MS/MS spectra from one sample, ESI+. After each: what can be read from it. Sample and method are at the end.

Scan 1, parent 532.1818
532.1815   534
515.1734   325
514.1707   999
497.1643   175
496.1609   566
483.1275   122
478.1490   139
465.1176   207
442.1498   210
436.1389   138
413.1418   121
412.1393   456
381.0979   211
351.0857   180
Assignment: C26H30NO11+; most likely C26H29NO11 as [M+H]+. No structure assigned. Confidence 0.97. Observed at 224 s.
Annotated peaks: 351.0857 C20H15O6+; 381.0979 C21H17O7+; 412.1393 C22H22NO7+; 436.1389 C24H22NO7+ (C2H8O4 lost); 442.1498 C23H24NO8+ (C3H6O3 lost); 465.1176 C25H21O9+ (CH9NO2 lost); 478.1490 C26H24NO8+ (3 H2O lost); 483.1275 C25H23O10+ (CH7NO lost); 496.1609 C26H26NO9+ (2 H2O lost); 514.1707 C26H28NO10+ (H2O lost); 532.1815 C26H30NO11+ (precursor)

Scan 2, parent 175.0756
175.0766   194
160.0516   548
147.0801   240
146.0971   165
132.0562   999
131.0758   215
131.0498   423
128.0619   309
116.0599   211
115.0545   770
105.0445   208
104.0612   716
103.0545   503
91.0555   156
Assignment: Composition C11H11O2+; not identified further. May be an in-source fragment. Confidence 0.96. Observed at 225 s.
Annotated peaks: 103.0545 C8H7+ (C3H4O2 lost); 104.0612 C8H8+•; 115.0545 C9H7+ (C2H4O2 lost); 128.0619 C10H8+•; 131.0498 C9H7O+ (C2H4O lost); 132.0562 C9H8O+•; 147.0801 C10H11O+ (CO lost); 160.0516 C10H8O2+•; 175.0766 C11H11O2+ (precursor)

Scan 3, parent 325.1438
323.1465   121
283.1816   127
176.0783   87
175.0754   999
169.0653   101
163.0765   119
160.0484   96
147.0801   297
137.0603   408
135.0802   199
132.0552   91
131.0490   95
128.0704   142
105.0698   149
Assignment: Composition C20H21O4+; not identified further. Confidence 0.99. Observed at 225 s.
Annotated peaks: 105.0698 C8H9+; 131.0490 C9H7O+; 135.0802 C9H11O+; 137.0603 C8H9O2+; 147.0801 C10H11O+; 169.0653 C12H9O+; 175.0754 C11H11O2+

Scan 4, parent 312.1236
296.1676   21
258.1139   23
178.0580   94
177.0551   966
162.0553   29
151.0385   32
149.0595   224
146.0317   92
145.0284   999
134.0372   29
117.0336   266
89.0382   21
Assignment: Composition C18H18NO4+; not identified further. Confidence 1.00. Observed at 231 s.
Annotated peaks: 117.0336 C8H5O+; 145.0284 C9H5O2+; 149.0595 C9H9O2+; 177.0551 C10H9O3+

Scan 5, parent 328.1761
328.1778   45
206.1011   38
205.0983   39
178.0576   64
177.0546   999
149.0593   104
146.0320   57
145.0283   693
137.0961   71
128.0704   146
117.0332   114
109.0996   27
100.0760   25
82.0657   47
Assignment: Level 4: C16H25NO6 | [M+H]+. Observed at 231 s.
Annotated peaks: 82.0657 C5H8N+; 117.0332 C8H5O+; 128.0704 C6H10NO2+; 137.0961 C9H13O+; 145.0283 C9H5O2+; 149.0593 C9H9O2+; 177.0546 C10H9O3+; 328.1778 C16H26NO6+ (precursor)

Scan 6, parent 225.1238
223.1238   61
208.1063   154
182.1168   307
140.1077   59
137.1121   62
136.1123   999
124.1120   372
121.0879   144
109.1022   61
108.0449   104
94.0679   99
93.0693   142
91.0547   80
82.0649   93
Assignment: Composition C11H17N2O3+; not identified further. Confidence 0.99. Observed at 233 s.
Chance of each structure for C11H16N2O3 [M+H]+: 26% Butalbital, C=CCC1(CC(C)C)C(=O)NC(=O)NC1=O; 74% something else
Annotated peaks: 82.0649 C5H8N+; 91.0547 C7H7+; 93.0693 C7H9+; 108.0449 C6H6NO+; 121.0879 C8H11N+•; 124.1120 C8H14N+; 136.1123 C9H14N+ (C2H3NO3 lost); 140.1077 C8H14NO+ (C3H3NO2 lost); 182.1168 C10H16NO2+ (HNCO lost)

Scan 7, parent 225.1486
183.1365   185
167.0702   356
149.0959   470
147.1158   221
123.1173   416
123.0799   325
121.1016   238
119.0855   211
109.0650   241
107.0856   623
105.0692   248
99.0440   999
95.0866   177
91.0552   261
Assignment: Composition C13H21O3+; not identified further. Confidence 0.99. Observed at 237 s.
Chance of each structure: 30% CC(=O)C=CC1(O)C(C)(C)CC(O)CC1(C)O as [M+H-H2O]+; 11% grasshopper ketone, CC(=O)C=C=C1C(C)(C)CC(O)CC1(C)O as [M+H]+; 59% something else
Annotated peaks: 91.0552 C7H7+; 95.0866 C7H11+; 99.0440 C5H7O2+; 105.0692 C8H9+; 107.0856 C8H11+; 109.0650 C7H9O+; 119.0855 C9H11+; 121.1016 C9H13+; 123.0799 C8H11O+; 123.1173 C9H15+; 149.0959 C10H13O+ (C3H8O2 lost); 167.0702 C9H11O3+ (C4H10 lost)

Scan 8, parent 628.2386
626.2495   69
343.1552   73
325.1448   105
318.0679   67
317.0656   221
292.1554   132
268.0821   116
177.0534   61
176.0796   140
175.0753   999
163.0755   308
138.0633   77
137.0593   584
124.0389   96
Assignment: Composition C32H38NO12+; not identified further. Confidence 0.92. Observed at 237 s.
Annotated peaks: 124.0389 C6H6NO2+; 137.0593 C8H9O2+; 163.0755 C10H11O2+; 175.0753 C11H11O2+; 268.0821 C12H14NO6+; 292.1554 C16H22NO4+; 317.0656 C16H13O7+; 343.1552 C20H23O5+

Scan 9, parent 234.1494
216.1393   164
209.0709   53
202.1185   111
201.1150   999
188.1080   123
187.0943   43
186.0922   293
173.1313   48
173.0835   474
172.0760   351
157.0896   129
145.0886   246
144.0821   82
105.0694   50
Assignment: Composition C14H20NO2+; not identified further. Likely class: Indoles and derivatives. Confidence 1.00. Observed at 238 s.
Annotated peaks: 105.0694 C8H9+; 145.0886 C10H11N+•; 157.0896 C11H11N+•; 172.0760 C11H10NO+ (C3H10O lost); 173.0835 C11H11NO+•; 186.0922 C12H12NO+ (C2H8O lost); 188.1080 C12H14NO+ (C2H6O lost); 201.1150 C13H15NO+•; 216.1393 C14H18NO+ (H2O lost)

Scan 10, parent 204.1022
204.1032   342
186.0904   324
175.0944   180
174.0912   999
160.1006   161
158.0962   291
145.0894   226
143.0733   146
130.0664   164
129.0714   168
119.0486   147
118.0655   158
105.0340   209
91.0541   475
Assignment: Composition C12H14NO2+; not identified further. Confidence 1.00. Observed at 238 s.
Annotated peaks: 91.0541 C7H7+; 105.0340 C7H5O+ (C5H9NO lost); 118.0655 C8H8N+ (C4H6O2 lost); 119.0486 C8H7O+ (C4H7NO lost); 143.0733 C10H9N+•; 145.0894 C10H11N+•; 158.0962 C11H12N+ (CH2O2 lost); 174.0912 C11H12NO+ (CH2O lost); 204.1032 C12H14NO2+ (precursor)

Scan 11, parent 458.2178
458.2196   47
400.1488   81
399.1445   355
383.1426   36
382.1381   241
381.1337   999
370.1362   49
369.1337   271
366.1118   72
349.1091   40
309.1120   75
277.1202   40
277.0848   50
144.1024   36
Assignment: No confident match or formula. Observed at 241 s.

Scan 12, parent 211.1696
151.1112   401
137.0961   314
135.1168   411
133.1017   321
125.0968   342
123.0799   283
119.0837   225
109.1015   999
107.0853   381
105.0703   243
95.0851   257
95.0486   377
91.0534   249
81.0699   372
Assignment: Composition C13H23O2+; not identified further. Confidence 1.00. Observed at 244 s.
Annotated peaks: 81.0699 C6H9+; 91.0534 C7H7+; 95.0486 C6H7O+; 95.0851 C7H11+; 105.0703 C8H9+; 107.0853 C8H11+; 109.1015 C8H13+; 123.0799 C8H11O+ (C5H12O lost); 125.0968 C8H13O+ (C5H10O lost); 133.1017 C10H13+ (C3H10O2 lost); 135.1168 C10H15+ (C3H8O2 lost); 137.0961 C9H13O+ (C4H10O lost); 151.1112 C10H15O+ (C3H8O lost)

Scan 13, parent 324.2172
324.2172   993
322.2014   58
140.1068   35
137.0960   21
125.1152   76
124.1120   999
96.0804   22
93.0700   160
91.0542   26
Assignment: C18H30NO4+; most likely C18H29NO4 as [M+H]+. No structure assigned. Confidence 0.98. Observed at 247 s.
Chance of each structure for C18H29NO4 [M+H]+: 24% CN1C2CCC1CC(OC(=O)C1C(O)C(O)C3CC1C3(C)C)C2; 76% something else
Annotated peaks: 93.0700 C7H9+; 124.1120 C8H14N+; 324.2172 C18H30NO4+ (precursor)

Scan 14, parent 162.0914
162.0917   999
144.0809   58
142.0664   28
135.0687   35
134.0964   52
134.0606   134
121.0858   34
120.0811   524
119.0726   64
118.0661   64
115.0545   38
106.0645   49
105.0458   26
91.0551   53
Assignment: Composition C10H12NO+; not identified further. Confidence 1.00. Observed at 248 s.
Annotated peaks: 91.0551 C7H7+ (C3H5NO lost); 106.0645 C7H8N+ (C3H4O lost); 115.0545 C9H7+ (CH5NO lost); 118.0661 C8H8N+ (C2H4O lost); 119.0726 C8H9N+•; 120.0811 C8H10N+ (C2H2O lost); 134.0606 C8H8NO+ (C2H4 lost); 134.0964 C9H12N+ (CO lost); 144.0809 C10H10N+ (H2O lost); 162.0917 C10H12NO+ (precursor)

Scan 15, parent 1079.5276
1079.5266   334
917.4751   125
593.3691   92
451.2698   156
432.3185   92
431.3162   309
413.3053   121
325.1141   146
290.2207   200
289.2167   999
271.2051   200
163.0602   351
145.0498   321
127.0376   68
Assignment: Composition C51H83O24+; not identified further. Likely class: Steroids and steroid derivatives. Confidence 1.00. Observed at 250 s.
Chance of each structure for C51H84O25 [M+H-H2O]+: 15% C=C(CCC1(O)OC2CC3C4CCC5CC(OC6OC(CO)C(OC7OC(CO)C(O)C(O)C7OC7OC(CO)C(O)C(O)C7O)C(O)C6O)C(O)CC5(C)C4CCC3(C)C2C1C)COC1OC(CO)C(O)C(O)C1O; 6% C=C(CCC1(O)OC2CC3C4CCC5CC(OC6OC(CO)C(OC7OC(CO)C(O)C(O)C7OC7OC(CO)C(O)C(O)C7O)C(O)C6O)CCC5(C)C4CC(O)C3(C)C2C1C)COC1OC(CO)C(O)C(O)C1O; 79% something else
Annotated peaks: 145.0498 C6H9O4+; 163.0602 C6H11O5+; 271.2051 C19H27O+; 289.2167 C19H29O2+; 325.1141 C12H21O10+; 413.3053 C27H41O3+; 431.3162 C27H43O4+; 451.2698 C25H39O7+; 917.4751 C45H73O19+; 1079.5266 C51H83O24+ (precursor)

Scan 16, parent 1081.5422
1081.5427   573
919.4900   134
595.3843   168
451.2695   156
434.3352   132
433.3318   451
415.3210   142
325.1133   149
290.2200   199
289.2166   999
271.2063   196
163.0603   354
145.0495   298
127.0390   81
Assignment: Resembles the [M+H-H2O]+ spectrum of Tomatoside A (CC(CCC1(O)OC2CC3C4CCC5CC(OC6OC(CO)C(OC7OC(CO)C(O)C(O)C7OC7OC(CO)C(O)C(O)C7O)C(O)C6O)CCC5(C)C4CCC3(C)C2C1C)COC1OC(CO)C(O)C(O)C1O, m/z 1065.5476); the precursor differs by +O. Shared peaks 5, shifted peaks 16. That gives C51H85O24+. Probably an extra oxygen (hydroxylated or oxidized form); the site is not known. The scaffold is a hypothesis. Observed at 252 s.
Annotated peaks: 145.0495 C6H9O4+; 163.0603 C6H11O5+; 271.2063 C19H27O+; 289.2166 C19H29O2+; 325.1133 C12H21O10+; 433.3318 C27H45O4+; 451.2695 C25H39O7+; 595.3843 C33H55O9+; 1081.5427 C51H85O24+ (precursor)

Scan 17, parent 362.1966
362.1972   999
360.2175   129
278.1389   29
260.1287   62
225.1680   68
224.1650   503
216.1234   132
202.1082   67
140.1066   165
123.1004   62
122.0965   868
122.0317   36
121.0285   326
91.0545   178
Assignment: C20H28NO5+; most likely C20H27NO5 as [M+H]+. No structure assigned. Likely class: Benzene and substituted derivatives. Confidence 0.98. Observed at 254 s.
Annotated peaks: 91.0545 C7H7+; 121.0285 C7H5O2+; 122.0965 C8H12N+; 140.1066 C8H14NO+; 202.1082 C9H16NO4+; 216.1234 C10H18NO4+; 224.1650 C13H22NO2+; 260.1287 C15H18NO3+; 362.1972 C20H28NO5+ (precursor)

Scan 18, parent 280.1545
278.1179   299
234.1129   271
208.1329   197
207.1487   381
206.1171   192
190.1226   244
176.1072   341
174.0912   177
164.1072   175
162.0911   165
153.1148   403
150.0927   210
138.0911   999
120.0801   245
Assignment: Composition C15H22NO4+; not identified further. Confidence 0.99. Observed at 255 s.
Annotated peaks: 120.0801 C8H10N+; 138.0911 C8H12NO+; 162.0911 C10H12NO+; 164.1072 C10H14NO+; 174.0912 C11H12NO+; 176.1072 C11H14NO+; 190.1226 C12H16NO+ (C3H6O3 lost); 206.1171 C12H16NO2+ (C3H6O2 lost); 208.1329 C12H18NO2+ (C3H4O2 lost); 234.1129 C13H16NO3+ (C2H6O lost)

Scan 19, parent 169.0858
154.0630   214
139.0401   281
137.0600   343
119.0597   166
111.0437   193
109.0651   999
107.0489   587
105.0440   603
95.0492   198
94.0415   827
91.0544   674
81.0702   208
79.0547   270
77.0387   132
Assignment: C9H13O3+; most likely C9H12O3 as [M+H]+. No structure assigned. Confidence 0.99. Observed at 258 s.
Chance of each structure for C9H12O3 [M+H]+: 9% 2,6-Dimethoxy-4-methylphenol, COc1cc(C)cc(OC)c1O; 4% 2,3-dimethoxy-5-methylphenol, COc1cc(C)cc(O)c1OC; 87% something else
Annotated peaks: 77.0387 C6H5+ (C3H8O3 lost); 79.0547 C6H7+ (C3H6O3 lost); 81.0702 C6H9+ (C3H4O3 lost); 91.0544 C7H7+ (C2H6O3 lost); 94.0415 C6H6O+•; 95.0492 C6H7O+ (C3H6O2 lost); 107.0489 C7H7O+ (C2H6O2 lost); 109.0651 C7H9O+ (C2H4O2 lost); 111.0437 C6H7O2+ (C3H6O lost); 137.0600 C8H9O2+ (CH4O lost); 154.0630 C8H10O3+•

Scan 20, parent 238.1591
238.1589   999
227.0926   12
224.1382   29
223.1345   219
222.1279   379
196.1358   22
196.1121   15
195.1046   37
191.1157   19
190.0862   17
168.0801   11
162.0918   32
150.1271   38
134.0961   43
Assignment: Not annotated. Observed at 258 s.

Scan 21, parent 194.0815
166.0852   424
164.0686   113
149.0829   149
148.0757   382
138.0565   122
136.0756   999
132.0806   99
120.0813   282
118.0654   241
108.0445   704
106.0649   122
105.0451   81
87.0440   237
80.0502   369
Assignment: Composition C10H12NO3+; not identified further. Confidence 0.99. Observed at 262 s.
Annotated peaks: 80.0502 C5H6N+; 87.0440 C4H7O2+; 106.0649 C7H8N+ (C3H4O3 lost); 108.0445 C6H6NO+ (C4H6O2 lost); 118.0654 C8H8N+ (C2H4O3 lost); 120.0813 C8H10N+ (C2H2O3 lost); 132.0806 C9H10N+ (CH2O3 lost); 136.0756 C8H10NO+ (C2H2O2 lost); 148.0757 C9H10NO+ (CH2O2 lost); 149.0829 C9H11NO+•

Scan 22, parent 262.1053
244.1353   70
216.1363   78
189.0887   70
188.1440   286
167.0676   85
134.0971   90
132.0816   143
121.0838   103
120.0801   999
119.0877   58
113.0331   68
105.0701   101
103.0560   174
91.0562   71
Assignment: Composition C12H17NNaO4+; not identified further. This ion alone may not settle the call. Confidence 0.97. Observed at 263 s.
Annotated peaks: 105.0701 C8H9+; 120.0801 C8H10N+; 132.0816 C9H10N+; 134.0971 C9H12N+; 167.0676 C7H12NaO3+ (C5H5NO lost); 189.0887 C10H14NaO2+ (C2H3NO2 lost)

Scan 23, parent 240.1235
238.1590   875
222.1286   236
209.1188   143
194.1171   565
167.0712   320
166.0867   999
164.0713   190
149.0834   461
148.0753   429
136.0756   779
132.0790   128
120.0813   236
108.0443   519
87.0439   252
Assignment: C12H18NO4+; most likely C12H17NO4 as [M+H]+. No structure assigned. Confidence 0.94. Observed at 263 s.
Annotated peaks: 87.0439 C4H7O2+; 108.0443 C6H6NO+; 120.0813 C8H10N+; 136.0756 C8H10NO+; 148.0753 C9H10NO+ (C3H8O3 lost); 149.0834 C9H11NO+•; 164.0713 C9H10NO2+ (C3H8O2 lost); 166.0867 C9H12NO2+ (C3H6O2 lost); 167.0712 C9H11O3+ (C3H7NO lost); 194.1171 C11H16NO2+ (CH2O2 lost)

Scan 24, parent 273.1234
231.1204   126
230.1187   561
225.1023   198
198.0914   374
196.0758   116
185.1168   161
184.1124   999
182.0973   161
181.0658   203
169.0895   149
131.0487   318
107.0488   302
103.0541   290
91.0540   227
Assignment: C15H17N2O3+; most likely C15H16N2O3 as [M+H]+. No structure assigned. Confidence 0.95. Observed at 264 s.
Annotated peaks: 91.0540 C7H7+; 103.0541 C8H7+; 107.0488 C7H7O+; 131.0487 C9H7O+; 169.0895 C12H11N+•; 181.0658 C13H9O+ (C2H8N2O2 lost); 182.0973 C13H12N+ (C2H5NO3 lost); 184.1124 C13H14N+ (C2H3NO3 lost); 196.0758 C13H10NO+ (C2H7NO2 lost); 198.0914 C13H12NO+ (C2H5NO2 lost); 225.1023 C14H13N2O+ (CH4O2 lost)

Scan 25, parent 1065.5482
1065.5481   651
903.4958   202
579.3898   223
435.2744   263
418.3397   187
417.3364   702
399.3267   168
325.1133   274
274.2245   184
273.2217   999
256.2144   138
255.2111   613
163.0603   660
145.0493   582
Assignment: Composition C51H85O23+; not identified further. Likely class: Steroids and steroid derivatives. Confidence 1.00. Observed at 273 s.
Annotated peaks: 145.0493 C6H9O4+; 163.0603 C6H11O5+; 255.2111 C19H27+; 273.2217 C19H29O+; 325.1133 C12H21O10+; 399.3267 C27H43O2+; 417.3364 C27H45O3+; 435.2744 C25H39O6+; 903.4958 C45H75O18+; 1065.5481 C51H85O23+ (precursor)

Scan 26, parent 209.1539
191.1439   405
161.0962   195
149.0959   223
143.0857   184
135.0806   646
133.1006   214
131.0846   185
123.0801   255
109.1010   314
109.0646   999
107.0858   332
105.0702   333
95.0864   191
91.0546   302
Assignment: Composition C13H21O2+; not identified further. Confidence 1.00. Observed at 275 s.
Annotated peaks: 91.0546 C7H7+; 95.0864 C7H11+; 105.0702 C8H9+; 107.0858 C8H11+; 109.0646 C7H9O+; 109.1010 C8H13+; 123.0801 C8H11O+ (C5H10O lost); 131.0846 C10H11+ (C3H10O2 lost); 133.1006 C10H13+ (C3H8O2 lost); 135.0806 C9H11O+ (C4H10O lost); 143.0857 C11H11+ (C2H10O2 lost); 149.0959 C10H13O+ (C3H8O lost); 161.0962 C11H13O+ (C2H8O lost); 191.1439 C13H19O+ (H2O lost)

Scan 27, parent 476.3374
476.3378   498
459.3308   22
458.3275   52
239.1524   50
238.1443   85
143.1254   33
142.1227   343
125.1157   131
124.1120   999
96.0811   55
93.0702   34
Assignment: Tentative composition C28H46NO5+. Confidence 0.76. Observed at 279 s.
Annotated peaks: 96.0811 C6H10N+; 124.1120 C8H14N+; 142.1227 C8H16NO+; 238.1443 C13H20NO3+; 458.3275 C28H44NO4+ (H2O lost); 476.3378 C28H46NO5+ (precursor)

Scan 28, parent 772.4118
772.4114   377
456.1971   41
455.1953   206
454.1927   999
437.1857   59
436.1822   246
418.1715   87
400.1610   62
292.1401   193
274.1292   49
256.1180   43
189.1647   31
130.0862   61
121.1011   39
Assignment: Unknown. Observed at 281 s.

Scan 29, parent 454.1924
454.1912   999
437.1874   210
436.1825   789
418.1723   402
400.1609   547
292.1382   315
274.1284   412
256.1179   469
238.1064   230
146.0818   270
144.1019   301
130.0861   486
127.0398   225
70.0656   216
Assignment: Composition C18H32NO12+; not identified further. Confidence 0.92. Observed at 287 s.
Annotated peaks: 70.0656 C4H8N+; 127.0398 C6H7O3+; 130.0861 C6H12NO2+; 144.1019 C7H14NO2+; 146.0818 C6H12NO3+; 256.1179 C12H18NO5+; 274.1284 C12H20NO6+; 292.1382 C12H22NO7+; 400.1609 C18H26NO9+ (3 H2O lost); 418.1723 C18H28NO10+ (2 H2O lost); 436.1825 C18H30NO11+ (H2O lost); 454.1912 C18H32NO12+ (precursor)

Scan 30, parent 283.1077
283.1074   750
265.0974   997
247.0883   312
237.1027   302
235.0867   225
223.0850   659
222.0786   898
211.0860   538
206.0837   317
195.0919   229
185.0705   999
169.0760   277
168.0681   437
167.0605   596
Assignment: C16H15N2O3+; most likely C16H14N2O3 as [M+H]+. No structure assigned. Likely class: Harmala alkaloids. Confidence 0.95. Observed at 289 s.
Chance of each structure: 5% 3,4,5-trihydroxy-1-(9H-pyrido[3,4-b]indol-1-yl)pentan-1-one, O=C(CC(O)C(O)CO)c1nccc2c1[nH]c1ccccc12 as [M+H-H2O]+; 4% O=C(CO)CCC(=O)c1nccc2c1[nH]c1ccccc12 as [M+H]+ (in silico); 4% OC12COC(Cc3nccc4c3[nH]c3ccccc34)C1O2 as [M+H]+; 87% something else
Annotated peaks: 167.0605 C11H7N2+; 168.0681 C11H8N2+•; 169.0760 C11H9N2+; 185.0705 C11H9N2O+ (C5H6O2 lost); 195.0919 C13H11N2+ (C3H4O3 lost); 206.0837 C14H10N2+•; 211.0860 C13H11N2O+ (C3H4O2 lost); 222.0786 C14H10N2O+•; 235.0867 C15H11N2O+ (CH4O2 lost); 237.1027 C15H13N2O+ (CH2O2 lost); 265.0974 C16H13N2O2+ (H2O lost); 283.1074 C16H15N2O3+ (precursor)

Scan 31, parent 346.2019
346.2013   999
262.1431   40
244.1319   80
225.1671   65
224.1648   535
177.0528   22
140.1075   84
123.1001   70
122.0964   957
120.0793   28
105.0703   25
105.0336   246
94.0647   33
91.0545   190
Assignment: Composition C20H28NO4+; not identified further. Likely class: Benzene and substituted derivatives. Confidence 1.00. Observed at 295 s.
Annotated peaks: 91.0545 C7H7+; 105.0336 C7H5O+; 122.0964 C8H12N+; 140.1075 C8H14NO+; 224.1648 C13H22NO2+; 262.1431 C15H20NO3+ (C5H8O lost); 346.2013 C20H28NO4+ (precursor)

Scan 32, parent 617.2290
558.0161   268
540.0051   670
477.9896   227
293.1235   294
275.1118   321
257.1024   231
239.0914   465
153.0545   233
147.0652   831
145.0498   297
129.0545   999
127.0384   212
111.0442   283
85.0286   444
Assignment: Composition C24H41O18+; not identified further. Confidence 0.95. Observed at 297 s.
Annotated peaks: 85.0286 C4H5O2+; 111.0442 C6H7O2+; 127.0384 C6H7O3+; 129.0545 C6H9O3+; 145.0498 C6H9O4+; 147.0652 C6H11O4+; 153.0545 C8H9O3+; 239.0914 C12H15O5+; 257.1024 C12H17O6+; 275.1118 C12H19O7+; 293.1235 C12H21O8+

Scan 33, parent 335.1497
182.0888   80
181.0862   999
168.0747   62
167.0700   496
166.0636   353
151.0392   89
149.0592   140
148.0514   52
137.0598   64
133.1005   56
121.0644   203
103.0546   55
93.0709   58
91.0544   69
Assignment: C18H23O6+; most likely C18H22O6 as [M+H]+. No structure assigned. Likely class: Stilbenes. Confidence 0.97. Observed at 303 s.
Annotated peaks: 91.0544 C7H7+; 93.0709 C7H9+; 103.0546 C8H7+; 121.0644 C8H9O+; 133.1005 C10H13+; 137.0598 C8H9O2+; 149.0592 C9H9O2+; 151.0392 C8H7O3+; 167.0700 C9H11O3+; 181.0862 C10H13O3+

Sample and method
Source given for the study: food metagenome
MS platform: maXis
Sample metadata: setting: solid material, frozen; method: C18 reverse phase UHPLC, ESI positive, Bruker maXis impact HD; material: paprika_ground; food category: food_source_plant; extract: ethanol-water (19:1)
Dataset: GFOP - Food - Beverage - Data set 1
Tags: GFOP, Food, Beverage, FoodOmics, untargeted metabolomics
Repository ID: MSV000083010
